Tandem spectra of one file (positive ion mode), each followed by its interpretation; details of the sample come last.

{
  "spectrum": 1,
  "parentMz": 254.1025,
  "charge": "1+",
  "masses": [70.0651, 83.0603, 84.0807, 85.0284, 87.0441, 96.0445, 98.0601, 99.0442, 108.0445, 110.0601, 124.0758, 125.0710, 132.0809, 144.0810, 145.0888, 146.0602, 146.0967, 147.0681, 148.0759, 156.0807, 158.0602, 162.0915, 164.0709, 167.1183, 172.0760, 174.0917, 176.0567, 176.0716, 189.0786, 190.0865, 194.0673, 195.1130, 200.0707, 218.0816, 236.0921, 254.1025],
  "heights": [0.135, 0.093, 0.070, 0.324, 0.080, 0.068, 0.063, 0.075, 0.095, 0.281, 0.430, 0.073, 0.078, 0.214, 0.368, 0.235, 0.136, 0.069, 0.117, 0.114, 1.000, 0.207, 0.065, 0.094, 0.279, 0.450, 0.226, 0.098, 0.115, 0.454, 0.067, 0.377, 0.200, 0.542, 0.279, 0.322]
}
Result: Ion formula C12H16NO5+; adduct and structure open. Confidence 1.00. It comes off at 76 s.
Peak assignments: 70.0651: C4H8N+; 84.0807: C5H10N+; 85.0284: C4H5O2+; 87.0441: C4H7O2+; 96.0445: C5H6NO+; 98.0601: C5H8NO+; 99.0442: C5H7O2+; 108.0445: C6H6NO+; 110.0601: C6H8NO+; 124.0758: C7H10NO+; 132.0809: C9H10N+; 144.0810: C10H10N+; 145.0888: C10H11N+•; 146.0602: C9H8NO+; 146.0967: C10H12N+; 148.0759: C9H10NO+; 156.0807: C11H10N+ (loss of CH6O5); 158.0602: C10H8NO+ (loss of C2H8O4); 162.0915: C10H12NO+ (loss of C2H4O4); 164.0709: C9H10NO2+ (loss of C3H6O3); 172.0760: C11H10NO+ (loss of CH6O4); 174.0917: C11H12NO+ (loss of CH4O4); 189.0786: C11H11NO2+•; 190.0865: C11H12NO2+ (loss of CH2O2 + H2O); 200.0707: C12H10NO2+ (loss of 3 H2O); 218.0816: C12H12NO3+ (loss of 2 H2O); 236.0921: C12H14NO4+ (loss of H2O); 254.1025: C12H16NO5+ precursor

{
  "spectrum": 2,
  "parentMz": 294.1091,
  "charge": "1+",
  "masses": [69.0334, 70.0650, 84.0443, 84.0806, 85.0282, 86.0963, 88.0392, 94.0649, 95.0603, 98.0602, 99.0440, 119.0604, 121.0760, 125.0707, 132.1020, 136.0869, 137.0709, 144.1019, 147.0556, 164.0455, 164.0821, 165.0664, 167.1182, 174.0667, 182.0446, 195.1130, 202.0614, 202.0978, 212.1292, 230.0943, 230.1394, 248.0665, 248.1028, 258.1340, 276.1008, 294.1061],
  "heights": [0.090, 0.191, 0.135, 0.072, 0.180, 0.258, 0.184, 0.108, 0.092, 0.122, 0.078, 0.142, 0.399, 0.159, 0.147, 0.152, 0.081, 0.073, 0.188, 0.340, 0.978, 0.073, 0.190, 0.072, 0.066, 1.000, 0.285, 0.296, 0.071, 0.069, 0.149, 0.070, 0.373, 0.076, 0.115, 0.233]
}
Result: Likely formula C13H15N3O5 ([M+H]+, ion C13H16N3O5+). Likely class: Carboxylic acids and derivatives. Confidence 0.81. It comes off at 76 s.
Peak assignments: 69.0334: C4H5O+; 70.0650: C4H8N+; 84.0443: C4H6NO+; 84.0806: C5H10N+; 85.0282: C4H5O2+; 86.0963: C5H12N+; 88.0392: C3H6NO2+; 94.0649: C6H8N+; 95.0603: C5H7N2+; 98.0602: C5H8NO+; 99.0440: C5H7O2+; 119.0604: C7H7N2+; 121.0760: C7H9N2+; 125.0707: C6H9N2O+; 136.0869: C7H10N3+; 137.0709: C7H9N2O+; 147.0556: C8H7N2O+; 164.0455: C7H6N3O2+; 164.0821: C8H10N3O+; 165.0664: C8H9N2O2+; 174.0667: C9H8N3O+; 182.0446: C8H8NO4+; 195.1130: C10H15N2O2+ (loss of C3HNO3); 202.0614: C10H8N3O2+ (loss of C3H8O3); 202.0978: C11H12N3O+ (loss of C2H4O4); 248.0665: C11H10N3O4+ (loss of C2H6O); 248.1028: C12H14N3O3+ (loss of CH2O2); 294.1061: C13H16N3O5+ precursor
Possible structures for C13H15N3O5 [M+H]+ (probability): O=C(O)CCC(NC(=O)c1ccnc(C2CC2)n1)C(=O)O (in silico) (16%); something else (84%)

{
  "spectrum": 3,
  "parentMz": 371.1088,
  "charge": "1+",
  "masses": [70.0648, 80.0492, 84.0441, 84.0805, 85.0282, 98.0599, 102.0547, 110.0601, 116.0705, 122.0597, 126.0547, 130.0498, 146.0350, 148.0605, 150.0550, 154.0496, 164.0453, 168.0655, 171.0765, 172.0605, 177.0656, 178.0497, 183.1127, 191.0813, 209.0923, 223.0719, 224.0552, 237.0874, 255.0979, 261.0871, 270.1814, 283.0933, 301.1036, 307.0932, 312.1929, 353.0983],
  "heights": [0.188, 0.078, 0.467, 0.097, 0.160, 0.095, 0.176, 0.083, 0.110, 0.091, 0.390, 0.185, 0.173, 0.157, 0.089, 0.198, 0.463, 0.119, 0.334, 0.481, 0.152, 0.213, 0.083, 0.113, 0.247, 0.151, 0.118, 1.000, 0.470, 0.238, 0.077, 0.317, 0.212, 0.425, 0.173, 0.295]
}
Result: Likely formula C15H18N2O9 ([M+H]+, ion C15H19N2O9+). Confidence 0.85. It comes off at 77 s.
Peak assignments: 70.0648: C4H8N+; 80.0492: C5H6N+; 84.0441: C4H6NO+; 84.0805: C5H10N+; 85.0282: C4H5O2+; 98.0599: C5H8NO+; 102.0547: C4H8NO2+; 110.0601: C6H8NO+; 116.0705: C5H10NO2+; 122.0597: C7H8NO+; 126.0547: C6H8NO2+; 130.0498: C5H8NO3+; 148.0605: C5H10NO4+; 150.0550: C8H8NO2+; 154.0496: C7H8NO3+; 168.0655: C8H10NO3+; 171.0765: C7H11N2O3+; 172.0605: C7H10NO4+; 177.0656: C9H9N2O2+; 178.0497: C9H8NO3+; 183.1127: C9H15N2O2+; 191.0813: C10H11N2O2+; 209.0923: C10H13N2O3+; 223.0719: C10H11N2O4+; 224.0552: C10H10NO5+; 237.0874: C11H13N2O4+; 255.0979: C11H15N2O5+; 261.0871: C13H13N2O4+; 283.0933: C12H15N2O6+ (loss of C3H4O3); 301.1036: C12H17N2O7+ (loss of C3H2O2); 307.0932: C14H15N2O6+ (loss of CH2O2 + H2O); 353.0983: C15H17N2O8+ (loss of H2O)

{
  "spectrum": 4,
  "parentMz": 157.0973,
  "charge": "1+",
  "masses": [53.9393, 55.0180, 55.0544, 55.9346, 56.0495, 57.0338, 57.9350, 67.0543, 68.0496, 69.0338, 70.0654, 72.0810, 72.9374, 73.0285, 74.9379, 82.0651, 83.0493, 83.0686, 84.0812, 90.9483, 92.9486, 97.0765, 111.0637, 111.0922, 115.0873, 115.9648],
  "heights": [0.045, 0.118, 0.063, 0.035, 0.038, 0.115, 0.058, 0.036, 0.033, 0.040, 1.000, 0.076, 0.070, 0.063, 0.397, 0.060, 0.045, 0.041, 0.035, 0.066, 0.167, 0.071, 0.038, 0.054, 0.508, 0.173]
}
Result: Likely formula C7H12N2O2 ([M+H]+, ion C7H13N2O2+). Confidence 0.90. It comes off at 78 s.
Peak assignments: 55.0180: C3H3O+; 55.0544: C4H7+; 57.0338: C3H5O+; 70.0654: C4H8N+ (loss of C3H5NO2); 72.0810: C4H10N+ (loss of C3H3NO2); 73.0285: C3H5O2+ (loss of C4H8N2); 82.0651: C5H8N+ (loss of C2H5NO2); 83.0493: C5H7O+ (loss of C2H6N2O); 97.0765: C5H9N2+ (loss of C2H4O2); 111.0922: C6H11N2+ (loss of CH2O2); 115.0873: C5H11N2O+ (loss of C2H2O)

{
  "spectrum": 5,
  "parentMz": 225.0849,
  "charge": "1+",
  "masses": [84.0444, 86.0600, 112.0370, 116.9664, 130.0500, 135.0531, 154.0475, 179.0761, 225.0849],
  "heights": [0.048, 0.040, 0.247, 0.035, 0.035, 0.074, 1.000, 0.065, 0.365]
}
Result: Likely formula C8H14N2O4 ([M+Na]+, ion C8H14N2NaO4+). Likely class: Carboxylic acids and derivatives. Confidence 0.95. It comes off at 78 s.
Peak assignments: 84.0444: C4H6NO+; 86.0600: C4H8NO+; 112.0370: C3H7NNaO2+; 135.0531: C5H8N2NaO+ (loss of C3H6O3); 154.0475: C5H9NNaO3+ (loss of C3H5NO); 225.0849: C8H14N2NaO4+ precursor
Possible structures for C8H14N2O4 [M+Na]+ (probability): Hydroxyprolyl-Alanine, CC(NC(=O)C1CC(O)CN1)C(=O)O (41%); 2-[[(2S)-2-acetamidopropanoyl]amino]propanoic acid, CC(=O)NC(C)C(=O)NC(C)C(=O)O (4%); something else (55%)

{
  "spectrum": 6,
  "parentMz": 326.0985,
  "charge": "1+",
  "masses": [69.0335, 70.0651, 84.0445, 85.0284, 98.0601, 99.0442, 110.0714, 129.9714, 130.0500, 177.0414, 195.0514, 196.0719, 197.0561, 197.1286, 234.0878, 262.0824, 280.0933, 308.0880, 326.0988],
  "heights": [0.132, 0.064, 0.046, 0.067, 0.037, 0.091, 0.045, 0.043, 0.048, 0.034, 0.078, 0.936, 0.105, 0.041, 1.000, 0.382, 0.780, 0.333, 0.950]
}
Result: Formula only (level 4): C13H15N3O7, [M+H]+. It comes off at 78 s.
Peak assignments: 69.0335: C4H5O+; 70.0651: C4H8N+; 84.0445: C4H6NO+; 85.0284: C4H5O2+; 99.0442: C5H7O2+; 110.0714: C5H8N3+; 130.0500: C5H8NO3+; 196.0719: C8H10N3O3+; 197.0561: C8H9N2O4+; 234.0878: C11H12N3O3+ (loss of C2H4O4); 262.0824: C12H12N3O4+ (loss of CH2O2 + H2O); 280.0933: C12H14N3O5+ (loss of CH2O2); 308.0880: C13H14N3O6+ (loss of H2O); 326.0988: C13H16N3O7+ precursor

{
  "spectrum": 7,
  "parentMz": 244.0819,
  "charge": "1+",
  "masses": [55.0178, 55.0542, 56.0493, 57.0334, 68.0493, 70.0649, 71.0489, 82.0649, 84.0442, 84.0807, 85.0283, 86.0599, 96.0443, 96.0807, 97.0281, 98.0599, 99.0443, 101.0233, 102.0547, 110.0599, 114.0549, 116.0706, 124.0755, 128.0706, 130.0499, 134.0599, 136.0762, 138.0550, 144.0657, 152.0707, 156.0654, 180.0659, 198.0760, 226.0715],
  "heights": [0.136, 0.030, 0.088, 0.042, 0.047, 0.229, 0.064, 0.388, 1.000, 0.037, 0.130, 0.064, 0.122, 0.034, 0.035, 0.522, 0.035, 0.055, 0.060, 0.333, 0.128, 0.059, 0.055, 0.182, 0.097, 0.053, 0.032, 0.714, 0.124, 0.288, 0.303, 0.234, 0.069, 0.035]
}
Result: Ion formula C10H14NO6+; adduct and structure open. Likely class: Carboxylic acids and derivatives. Confidence 0.99. It comes off at 79 s.
Peak assignments: 55.0178: C3H3O+; 56.0493: C3H6N+; 57.0334: C3H5O+; 68.0493: C4H6N+; 70.0649: C4H8N+; 71.0489: C4H7O+; 82.0649: C5H8N+; 84.0442: C4H6NO+; 85.0283: C4H5O2+; 86.0599: C4H8NO+; 96.0443: C5H6NO+; 98.0599: C5H8NO+; 101.0233: C4H5O3+; 102.0547: C4H8NO2+; 110.0599: C6H8NO+; 114.0549: C5H8NO2+; 116.0706: C5H10NO2+; 124.0755: C7H10NO+; 128.0706: C6H10NO2+; 130.0499: C5H8NO3+; 134.0599: C8H8NO+; 138.0550: C7H8NO2+; 144.0657: C6H10NO3+; 152.0707: C8H10NO2+ (loss of C2H4O4); 156.0654: C7H10NO3+ (loss of C3H4O3); 180.0659: C9H10NO3+ (loss of CH2O2 + H2O); 198.0760: C9H12NO4+ (loss of CH2O2)
Possible structures for C10H13NO6 [M+H]+ (probability): 2-(2,6-dioxopiperidin-1-yl)pentanedioic acid, O=C(O)CCC(C(=O)O)N1C(=O)CCCC1=O (11%); something else (89%)

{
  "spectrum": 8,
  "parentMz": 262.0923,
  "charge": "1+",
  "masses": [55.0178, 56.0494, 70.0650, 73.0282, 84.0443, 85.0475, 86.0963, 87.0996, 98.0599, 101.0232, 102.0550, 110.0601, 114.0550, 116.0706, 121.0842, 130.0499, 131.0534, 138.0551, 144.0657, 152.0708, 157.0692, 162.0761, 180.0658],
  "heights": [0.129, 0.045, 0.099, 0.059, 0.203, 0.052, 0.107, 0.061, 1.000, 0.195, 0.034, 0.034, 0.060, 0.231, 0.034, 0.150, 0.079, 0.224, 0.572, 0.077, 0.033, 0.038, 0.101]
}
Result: Ion formula C10H16NO7+; adduct and structure open. Likely class: Carboxylic acids and derivatives. Confidence 1.00. It comes off at 80 s.
Peak assignments: 55.0178: C3H3O+; 56.0494: C3H6N+; 70.0650: C4H8N+; 73.0282: C3H5O2+; 84.0443: C4H6NO+; 86.0963: C5H12N+; 98.0599: C5H8NO+; 101.0232: C4H5O3+; 114.0550: C5H8NO2+; 116.0706: C5H10NO2+; 130.0499: C5H8NO3+; 138.0551: C7H8NO2+; 144.0657: C6H10NO3+; 152.0708: C8H10NO2+; 180.0658: C9H10NO3+ (loss of CH6O4)

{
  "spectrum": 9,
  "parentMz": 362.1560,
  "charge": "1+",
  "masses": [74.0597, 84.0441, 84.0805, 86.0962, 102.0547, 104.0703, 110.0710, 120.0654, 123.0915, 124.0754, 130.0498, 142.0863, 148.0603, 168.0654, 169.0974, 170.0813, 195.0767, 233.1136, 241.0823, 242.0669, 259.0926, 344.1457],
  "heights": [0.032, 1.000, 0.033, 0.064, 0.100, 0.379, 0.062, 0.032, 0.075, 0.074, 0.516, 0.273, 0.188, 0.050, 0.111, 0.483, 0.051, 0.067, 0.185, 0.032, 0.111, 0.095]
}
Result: Likely formula C14H23N3O8 ([M+H]+, ion C14H24N3O8+). Likely class: Carboxylic acids and derivatives. Confidence 0.99. It comes off at 81 s.
Peak assignments: 84.0441: C4H6NO+; 86.0962: C5H12N+; 102.0547: C4H8NO2+; 104.0703: C4H10NO2+; 110.0710: C5H8N3+; 123.0915: C7H11N2+; 124.0754: C7H10NO+; 130.0498: C5H8NO3+; 142.0863: C7H12NO2+; 148.0603: C5H10NO4+; 168.0654: C8H10NO3+; 169.0974: C8H13N2O2+; 170.0813: C8H12NO3+; 195.0767: C9H11N2O3+; 233.1136: C9H17N2O5+; 241.0823: C10H13N2O5+; 259.0926: C10H15N2O6+; 344.1457: C14H22N3O7+ (loss of H2O)

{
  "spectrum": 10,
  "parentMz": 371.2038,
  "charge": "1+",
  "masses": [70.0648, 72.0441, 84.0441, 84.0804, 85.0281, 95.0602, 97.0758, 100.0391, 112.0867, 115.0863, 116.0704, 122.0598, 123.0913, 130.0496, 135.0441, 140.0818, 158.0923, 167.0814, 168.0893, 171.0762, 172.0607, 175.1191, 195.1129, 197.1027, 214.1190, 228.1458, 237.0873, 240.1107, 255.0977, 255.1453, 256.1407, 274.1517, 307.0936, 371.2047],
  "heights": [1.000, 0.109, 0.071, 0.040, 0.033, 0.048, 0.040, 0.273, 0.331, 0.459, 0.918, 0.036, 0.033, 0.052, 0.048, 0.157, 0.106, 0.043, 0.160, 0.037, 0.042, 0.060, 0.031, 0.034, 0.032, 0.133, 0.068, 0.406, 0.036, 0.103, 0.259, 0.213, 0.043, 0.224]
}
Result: Likely formula C15H26N6O5 ([M+H]+, ion C15H27N6O5+). Confidence 0.99. It comes off at 81 s.
Peak assignments: 70.0648: C4H8N+; 72.0441: C3H6NO+; 84.0441: C4H6NO+; 95.0602: C5H7N2+; 100.0391: C4H6NO2+; 112.0867: C5H10N3+; 115.0863: C5H11N2O+; 116.0704: C5H10NO2+; 130.0496: C5H8NO3+; 135.0441: C8H7O2+; 140.0818: C6H10N3O+; 158.0923: C6H12N3O2+; 167.0814: C8H11N2O2+; 168.0893: C8H12N2O2+•; 175.1191: C6H15N4O2+; 228.1458: C9H18N5O2+; 237.0873: C11H13N2O4+; 255.1453: C11H19N4O3+; 256.1407: C10H18N5O3+; 274.1517: C10H20N5O4+ (loss of C5H7NO); 371.2047: C15H27N6O5+ precursor

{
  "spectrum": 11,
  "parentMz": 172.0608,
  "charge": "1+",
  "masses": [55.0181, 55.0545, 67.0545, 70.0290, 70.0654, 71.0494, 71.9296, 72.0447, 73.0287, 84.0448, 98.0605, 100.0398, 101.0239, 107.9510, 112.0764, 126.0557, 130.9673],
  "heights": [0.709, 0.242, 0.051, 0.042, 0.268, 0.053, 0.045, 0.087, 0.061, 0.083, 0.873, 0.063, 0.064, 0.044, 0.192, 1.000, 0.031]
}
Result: Ion formula C7H10NO4+; adduct and structure open. Confidence 0.99. It comes off at 81 s.
Peak assignments: 55.0181: C3H3O+; 55.0545: C4H7+; 67.0545: C5H7+; 70.0290: C3H4NO+; 70.0654: C4H8N+; 71.0494: C4H7O+; 72.0447: C3H6NO+; 73.0287: C3H5O2+ (loss of C4H5NO2); 84.0448: C4H6NO+ (loss of C3H4O3); 98.0605: C5H8NO+ (loss of C2H2O3); 100.0398: C4H6NO2+ (loss of C3H4O2); 101.0239: C4H5O3+ (loss of C3H5NO); 126.0557: C6H8NO2+ (loss of CH2O2)

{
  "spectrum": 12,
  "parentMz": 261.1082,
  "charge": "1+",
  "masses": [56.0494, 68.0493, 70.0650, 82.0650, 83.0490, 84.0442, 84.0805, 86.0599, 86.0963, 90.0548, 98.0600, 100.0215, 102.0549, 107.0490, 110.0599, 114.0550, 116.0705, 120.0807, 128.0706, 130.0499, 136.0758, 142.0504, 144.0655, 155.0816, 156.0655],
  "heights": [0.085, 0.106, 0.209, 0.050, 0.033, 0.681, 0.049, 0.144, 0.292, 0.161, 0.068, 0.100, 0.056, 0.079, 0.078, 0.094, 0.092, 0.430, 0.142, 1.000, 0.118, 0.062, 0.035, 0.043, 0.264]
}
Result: Likely formula C10H16N2O6 ([M+H]+, ion C10H17N2O6+). Confidence 0.98. It comes off at 81 s.
Peak assignments: 56.0494: C3H6N+; 68.0493: C4H6N+; 70.0650: C4H8N+; 82.0650: C5H8N+; 84.0442: C4H6NO+; 84.0805: C5H10N+; 86.0599: C4H8NO+; 86.0963: C5H12N+; 90.0548: C3H8NO2+; 98.0600: C5H8NO+; 102.0549: C4H8NO2+; 107.0490: C7H7O+; 110.0599: C6H8NO+; 114.0550: C5H8NO2+; 116.0705: C5H10NO2+; 120.0807: C8H10N+; 128.0706: C6H10NO2+; 130.0499: C5H8NO3+; 136.0758: C8H10NO+; 142.0504: C6H8NO3+; 155.0816: C7H11N2O2+; 156.0655: C7H10NO3+

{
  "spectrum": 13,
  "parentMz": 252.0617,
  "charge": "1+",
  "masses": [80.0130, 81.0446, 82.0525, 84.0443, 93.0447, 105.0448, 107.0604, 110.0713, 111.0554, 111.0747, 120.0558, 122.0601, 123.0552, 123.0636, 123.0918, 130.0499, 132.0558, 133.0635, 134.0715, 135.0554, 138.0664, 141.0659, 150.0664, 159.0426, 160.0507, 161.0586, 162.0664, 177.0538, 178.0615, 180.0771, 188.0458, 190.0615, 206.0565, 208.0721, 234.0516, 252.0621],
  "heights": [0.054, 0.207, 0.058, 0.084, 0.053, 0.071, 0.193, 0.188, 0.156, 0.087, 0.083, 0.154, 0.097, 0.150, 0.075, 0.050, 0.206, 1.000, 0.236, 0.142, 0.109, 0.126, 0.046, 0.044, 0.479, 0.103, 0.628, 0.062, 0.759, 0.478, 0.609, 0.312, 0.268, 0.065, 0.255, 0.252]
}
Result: Likely formula C10H9N3O5 ([M+H]+, ion C10H10N3O5+). Confidence 0.97. It comes off at 82 s.
Peak assignments: 80.0130: C4H2NO+; 81.0446: C4H5N2+; 84.0443: C4H6NO+; 93.0447: C5H5N2+; 105.0448: C6H5N2+; 107.0604: C6H7N2+; 111.0554: C5H7N2O+; 120.0558: C6H6N3+; 122.0601: C7H8NO+; 123.0552: C6H7N2O+; 132.0558: C7H6N3+; 133.0635: C7H7N3+•; 134.0715: C7H8N3+; 135.0554: C7H7N2O+; 138.0664: C6H8N3O+; 150.0664: C7H8N3O+; 160.0507: C8H6N3O+ (loss of C2H4O4); 161.0586: C8H7N3O+•; 162.0664: C8H8N3O+ (loss of C2H2O4); 178.0615: C8H8N3O2+ (loss of C2H2O3); 180.0771: C8H10N3O2+ (loss of C2O3); 188.0458: C9H6N3O2+ (loss of CH2O2 + H2O); 190.0615: C9H8N3O2+ (loss of CH2O3); 206.0565: C9H8N3O3+ (loss of CH2O2); 208.0721: C9H10N3O3+ (loss of CO2); 234.0516: C10H8N3O4+ (loss of H2O); 252.0621: C10H10N3O5+ precursor

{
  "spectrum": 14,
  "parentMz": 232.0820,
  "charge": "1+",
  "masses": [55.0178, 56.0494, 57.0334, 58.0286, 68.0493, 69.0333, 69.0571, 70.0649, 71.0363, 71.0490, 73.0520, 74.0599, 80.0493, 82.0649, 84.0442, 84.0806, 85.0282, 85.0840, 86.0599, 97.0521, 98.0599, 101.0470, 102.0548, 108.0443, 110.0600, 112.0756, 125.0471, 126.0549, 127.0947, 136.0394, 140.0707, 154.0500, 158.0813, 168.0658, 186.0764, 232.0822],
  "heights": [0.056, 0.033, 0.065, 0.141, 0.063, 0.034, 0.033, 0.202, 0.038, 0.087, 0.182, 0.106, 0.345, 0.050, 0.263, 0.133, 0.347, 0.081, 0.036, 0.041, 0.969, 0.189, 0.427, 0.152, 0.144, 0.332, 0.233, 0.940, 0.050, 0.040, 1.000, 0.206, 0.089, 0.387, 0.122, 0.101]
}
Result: Likely formula C9H13NO6 ([M+H]+, ion C9H14NO6+). Likely class: Carboxylic acids and derivatives. Confidence 0.83. It comes off at 82 s.
Peak assignments: 55.0178: C3H3O+; 57.0334: C3H5O+; 58.0286: C2H4NO+; 68.0493: C4H6N+; 70.0649: C4H8N+; 71.0490: C4H7O+; 74.0599: C3H8NO+; 80.0493: C5H6N+; 82.0649: C5H8N+; 84.0442: C4H6NO+; 84.0806: C5H10N+; 85.0282: C4H5O2+; 98.0599: C5H8NO+; 102.0548: C4H8NO2+; 108.0443: C6H6NO+; 110.0600: C6H8NO+; 112.0756: C6H10NO+; 125.0471: C6H7NO2+•; 126.0549: C6H8NO2+; 136.0394: C7H6NO2+ (loss of C2H8O4); 140.0707: C7H10NO2+ (loss of C2H4O4); 154.0500: C7H8NO3+ (loss of C2H6O3); 158.0813: C7H12NO3+ (loss of C2H2O3); 168.0658: C8H10NO3+ (loss of CH2O2 + H2O); 186.0764: C8H12NO4+ (loss of CH2O2); 232.0822: C9H14NO6+ precursor

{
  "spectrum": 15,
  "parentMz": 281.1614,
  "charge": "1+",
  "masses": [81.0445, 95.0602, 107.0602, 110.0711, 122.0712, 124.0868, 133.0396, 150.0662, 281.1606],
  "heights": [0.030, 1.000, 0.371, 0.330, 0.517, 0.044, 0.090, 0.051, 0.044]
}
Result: Likely formula C13H20N4O3 ([M+H]+, ion C13H21N4O3+). Likely class: Carboxylic acids and derivatives. Confidence 0.97. It comes off at 83 s.
Peak assignments: 95.0602: C5H7N2+; 107.0602: C6H7N2+; 110.0711: C5H8N3+; 122.0712: C6H8N3+; 124.0868: C6H10N3+; 133.0396: C7H5N2O+; 150.0662: C7H8N3O+; 281.1606: C13H21N4O3+ precursor

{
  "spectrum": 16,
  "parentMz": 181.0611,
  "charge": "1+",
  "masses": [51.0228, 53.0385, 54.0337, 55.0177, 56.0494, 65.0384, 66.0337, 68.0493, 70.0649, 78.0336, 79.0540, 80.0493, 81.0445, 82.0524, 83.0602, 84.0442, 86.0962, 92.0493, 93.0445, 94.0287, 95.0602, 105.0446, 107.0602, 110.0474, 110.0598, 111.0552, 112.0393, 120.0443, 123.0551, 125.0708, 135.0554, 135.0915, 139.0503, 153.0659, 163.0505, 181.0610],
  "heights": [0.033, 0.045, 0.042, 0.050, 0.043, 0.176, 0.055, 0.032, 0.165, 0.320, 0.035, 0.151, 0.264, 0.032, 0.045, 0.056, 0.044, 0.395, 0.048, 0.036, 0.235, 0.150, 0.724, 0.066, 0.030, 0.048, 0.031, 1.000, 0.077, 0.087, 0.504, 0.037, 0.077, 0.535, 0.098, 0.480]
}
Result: Ion formula C8H9N2O3+; adduct and structure open. May be an in-source fragment. Confidence 0.98. It comes off at 83 s.
Peak assignments: 53.0385: C4H5+; 54.0337: C3H4N+; 55.0177: C3H3O+; 56.0494: C3H6N+; 65.0384: C5H5+; 66.0337: C4H4N+; 78.0336: C5H4N+; 80.0493: C5H6N+; 81.0445: C4H5N2+; 83.0602: C4H7N2+ (loss of C4H2O3); 84.0442: C4H6NO+ (loss of C4H3NO2); 92.0493: C6H6N+ (loss of C2H3NO3); 93.0445: C5H5N2+ (loss of C3H4O3); 95.0602: C5H7N2+ (loss of C3H2O3); 105.0446: C6H5N2+ (loss of C2H4O3); 107.0602: C6H7N2+ (loss of C2H2O3); 111.0552: C5H7N2O+ (loss of C3H2O2); 120.0443: C7H6NO+ (loss of CH3NO2); 123.0551: C6H7N2O+ (loss of C2H2O2); 125.0708: C6H9N2O+ (loss of C2O2); 135.0554: C7H7N2O+ (loss of CH2O2); 139.0503: C6H7N2O2+ (loss of C2H2O); 153.0659: C7H9N2O2+ (loss of CO); 163.0505: C8H7N2O2+ (loss of H2O); 181.0610: C8H9N2O3+ precursor

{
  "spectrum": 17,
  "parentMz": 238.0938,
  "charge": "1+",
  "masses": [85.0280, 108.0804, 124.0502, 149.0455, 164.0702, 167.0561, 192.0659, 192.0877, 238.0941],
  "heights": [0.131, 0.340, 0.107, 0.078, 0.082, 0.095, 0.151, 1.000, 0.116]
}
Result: Likely formula C9H11N5O3 ([M+H]+, ion C9H12N5O3+). Confidence 0.97. It comes off at 84 s.
Peak assignments: 85.0280: C4H5O2+; 108.0804: C7H10N+; 124.0502: C5H6N3O+; 149.0455: C6H5N4O+ (loss of C3H7NO2); 167.0561: C6H7N4O2+ (loss of C3H5NO); 192.0877: C8H10N5O+ (loss of CH2O2); 238.0941: C9H12N5O3+ precursor

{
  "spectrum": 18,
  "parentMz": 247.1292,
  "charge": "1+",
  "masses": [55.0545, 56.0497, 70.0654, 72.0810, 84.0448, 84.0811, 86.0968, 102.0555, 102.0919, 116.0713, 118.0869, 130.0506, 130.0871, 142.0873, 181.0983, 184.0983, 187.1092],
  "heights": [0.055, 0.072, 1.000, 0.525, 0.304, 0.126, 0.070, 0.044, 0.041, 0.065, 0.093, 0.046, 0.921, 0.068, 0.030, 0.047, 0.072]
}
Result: Likely formula C10H18N2O5 ([M+H]+, ion C10H19N2O5+). Likely class: Carboxylic acids and derivatives. Confidence 0.93. It comes off at 84 s.
Peak assignments: 55.0545: C4H7+; 56.0497: C3H6N+; 70.0654: C4H8N+; 72.0810: C4H10N+; 84.0448: C4H6NO+; 84.0811: C5H10N+; 86.0968: C5H12N+; 102.0555: C4H8NO2+; 102.0919: C5H12NO+; 116.0713: C5H10NO2+; 118.0869: C5H12NO2+; 130.0506: C5H8NO3+; 130.0871: C6H12NO2+
Possible structures for C10H18N2O5 [M+H]+ (probability): gamma-glutamylvaline, CC(C)C(NC(=O)CCC(N)C(=O)O)C(=O)O (49%); 2-amino-5-[[(1S)-1-carboxybutyl]amino]-5-oxopentanoic acid, CCCC(NC(=O)CCC(N)C(=O)O)C(=O)O (9%); H-glu-val-oh, CC(C)C(NC(=O)C(N)CCC(=O)O)C(=O)O (5%); something else (37%)

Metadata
Organism or sample type: Amycolatopsis japonicum
Acquired on: Orbitrap ID-X
Preparation in this study: Agar plate cultures sampled spatially; non-targeted LC-MS/MS on Orbitrap ID-X.
Study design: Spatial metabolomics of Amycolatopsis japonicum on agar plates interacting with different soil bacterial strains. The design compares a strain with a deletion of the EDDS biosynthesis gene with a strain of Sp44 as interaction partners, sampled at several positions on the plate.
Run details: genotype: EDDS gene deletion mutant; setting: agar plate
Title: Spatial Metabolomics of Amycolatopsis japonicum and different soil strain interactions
